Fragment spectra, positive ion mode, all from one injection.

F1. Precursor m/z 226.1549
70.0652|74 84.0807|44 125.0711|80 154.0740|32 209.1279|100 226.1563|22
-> C11H20N3O2+; most likely C11H19N3O2 as [M+H]+. No structure assigned. Confidence 0.82. It comes off at 878 s. Energy setting: 50.
Ranked candidates for C11H19N3O2 [M+H]+: NCCCCC1NC(=O)C2CCCN2C1=O, p=0.30; something else, p=0.70
Annotated peaks: 70.0652 C4H8N+; 84.0807 C5H10N+; 125.0711 C6H9N2O+; 154.0740 C7H10N2O2+•; 209.1279 C11H17N2O2+ (loss of NH3); 226.1563 C11H20N3O2+ (precursor)

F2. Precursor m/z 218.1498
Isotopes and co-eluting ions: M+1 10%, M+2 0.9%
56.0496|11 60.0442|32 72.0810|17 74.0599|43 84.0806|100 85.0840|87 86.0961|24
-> Composition C9H20N3O3+; not identified further. Class: Carboxylic acids and derivatives. Confidence 1.00. It comes off at 879 s. Energy setting: 50.
Annotated peaks: 56.0496 C3H6N+; 60.0442 C2H6NO+; 72.0810 C4H10N+; 74.0599 C3H8NO+; 84.0806 C5H10N+; 86.0961 C5H12N+

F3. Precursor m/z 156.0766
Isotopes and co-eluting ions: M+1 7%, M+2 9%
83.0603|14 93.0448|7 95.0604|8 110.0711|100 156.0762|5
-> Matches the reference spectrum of histidine. Formula C6H9N3O2, ion [M+H]+, structure NC(Cc1cnc[nH]1)C(=O)O. It comes off at 878 s. Energy setting: 50.
Annotated peaks: 83.0603 C4H7N2+ (piece *Cc1cnc[nH]1); 93.0448 C5H5N2+ (loss of CH5NO2); 95.0604 C5H7N2+ (loss of CH3NO2); 110.0711 C5H8N3+ histidine immonium; 156.0762 C6H10N3O2+ (precursor)

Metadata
MS platform: Thermo Orbitrap Exploris 240
Run type: pooled QC
Sample: material: Bacterial cells
Dataset: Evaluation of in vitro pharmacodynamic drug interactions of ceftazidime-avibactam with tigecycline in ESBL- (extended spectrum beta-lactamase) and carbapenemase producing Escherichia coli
